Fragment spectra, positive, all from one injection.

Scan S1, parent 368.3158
strong (>30%): 183.102 [C10H15O3+] 368.316 [precursor]
medium (5-30%): 57.076 121.064 [C8H9O+] 165.091 [C10H13O2+] 239.164 [C14H23O3+] 295.227 [C18H31O3+]
weak (<5%): 89.061
Call: Ion C22H42NO3+, likely [M+NH4]+ of C22H38O3; structure open. (p = 0.91). Eluted at 2.6 min.

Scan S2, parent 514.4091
strong (>30%): 514.408 [precursor]
medium (5-30%): 315.178 [C16H27O6+] 385.258 [C21H37O6+] 427.307 [C24H43O6+] 441.324 [C25H45O6+] 497.385 [C29H53O6+]
weak (<5%): 133.085 165.090 209.119 [C15H15N+•] 371.239
Call: Ion C29H56NO6+, likely [M+NH4]+ of C29H52O6; structure open. (p = 0.87). Eluted at 2.7 min.

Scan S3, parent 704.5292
strong (>30%): 704.531 [precursor]
medium (5-30%): 589.393 [C31H57O10+] 687.501 [C38H71O10+]
weak (<5%): 133.086 177.112 245.188 263.199 361.308 [C24H41O2+] 491.280 545.370 [C29H53O9+]
Call: Ion C38H74NO10+, likely [M+NH4]+ of C38H70O10; structure open. Likely class: Benzene and substituted derivatives. (p = 0.94). Eluted at 2.8 min.

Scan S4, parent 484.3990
strong (>30%): 271.154 [C14H23O5+] 369.264 [C21H37O5+] 467.375 [C28H51O5+] 484.399 [precursor]
medium (5-30%): 121.064 [C8H9O+] 133.086 165.089 341.230 [C19H33O5+]
weak (<5%): 177.113 209.116
Call: Ion C28H54NO5+, likely [M+NH4]+ of C28H50O5; structure open. Likely class: Benzene and substituted derivatives. (p = 0.81). Eluted at 3.3 min.

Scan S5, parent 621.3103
strong (>30%): 509.185 [C25H35O7P2+] 565.248 [C29H43O7P2+] 621.309 [precursor]
medium (5-30%): 223.052 [C11H12O3P+] 271.206 [C19H27O+] 279.115 335.177 433.154 [C19H31O7P2+] 453.123 [C21H27O7P2+]
weak (<5%): 397.061 [C17H19O7P2+]
Call: Ion C33H51O7P2+, likely [M+H]+ of C33H50O7P2; structure open. Likely class: Benzene and substituted derivatives. (p = 0.95). Eluted at 4.7 min.
Possible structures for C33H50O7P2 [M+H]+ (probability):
  CC(C)(C)c1ccc(OP2OCC3(CO2)COP(=O)(Oc2ccc(C(C)(C)C)cc2C(C)(C)C)OC3)c(C(C)(C)C)c1 (0.30)
  CC(C)(C)c1ccc(OP2(=O)OCC3(CO2)COP(=O)(c2ccc(C(C)(C)C)cc2C(C)(C)C)OC3)c(C(C)(C)C)c1 (in silico) (0.04)
  other (0.66)

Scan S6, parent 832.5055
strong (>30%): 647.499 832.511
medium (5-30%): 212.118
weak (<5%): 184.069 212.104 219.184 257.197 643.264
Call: Lipid: PS 40:8 (C46H74NO10P, [M+H]+). Only the total of carbons and double bonds is known. Eluted at 4.8 min.

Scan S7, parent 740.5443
strong (>30%): 550.486 551.488 551.504 [C35H67O4+]
medium (5-30%): 88.114 184.074 [C5H15NO4P+] 549.483 723.446 723.507 731.958
weak (<5%): 89.064
Call: Formula only (level 4): ion C38H79NO10P+; adduct uncertain. Eluted at 5.1 min.

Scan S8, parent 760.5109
strong (>30%): 575.504 [C37H67O4+] 760.518 [precursor]
medium (5-30%): 184.076 [C12H10NO+] 350.264 575.458 [C36H64O3P+] 601.542 [C36H73O6+] 619.458 [C37H63O7+] 619.497 [C38H67O6+] 742.547
Call: Composition C40H75NO10P+; not identified further. (p = 1.00). Eluted at 5.3 min.

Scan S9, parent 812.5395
strong (>30%): 623.501
medium (5-30%): 626.526 [C37H73NO4P+] 627.531 [C41H71O4+] 795.511
weak (<5%): 449.274
Call: PG 38:6, C44H75O10P, [M+NH4]+; phosphatidylglycerol (or its isomer BMP) by its class-specific fragments. Eluted at 5.3 min.

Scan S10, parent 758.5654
strong (>30%): 758.565 [precursor]
medium (5-30%): 184.075 [C12H10NO+] 617.496 617.522
Call: Lipid PC 34:2 (C42H80NO8P, [M+H]+); chains and positions are not fixed. (p = 0.93). Eluted at 5.5 min.

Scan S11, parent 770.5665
strong (>30%): 770.565 [precursor]
medium (5-30%): 184.073 [C5H15NO4P+] 581.536
weak (<5%): 124.998 579.535 [C37H71O4+] 580.536 768.092
Call: The ion is best explained as C43H81NO8P+. Eluted at 6.1 min.

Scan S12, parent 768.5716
strong (>30%): 579.532 [C37H71O4+]
medium (5-30%): 599.503 [C39H67O4+] 627.523 [C37H71O7+] 751.546 [C40H80O10P+]
weak (<5%): 184.072
Call: Lipid: PG 34:0 (C40H79O10P, [M+NH4]+). Sum composition; the individual chains are not resolved. Eluted at 6.3 min.

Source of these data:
Organism: Rattus norvegicus
Study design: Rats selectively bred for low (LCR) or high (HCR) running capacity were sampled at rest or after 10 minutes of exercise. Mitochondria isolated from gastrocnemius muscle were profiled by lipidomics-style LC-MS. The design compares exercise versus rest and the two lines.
Method: positive mode
Strain: low capacity runner (LCR)
Material: isolated skeletal muscle mitochondria (gastrocnemius)
Treatment: 10 minutes exercise
Data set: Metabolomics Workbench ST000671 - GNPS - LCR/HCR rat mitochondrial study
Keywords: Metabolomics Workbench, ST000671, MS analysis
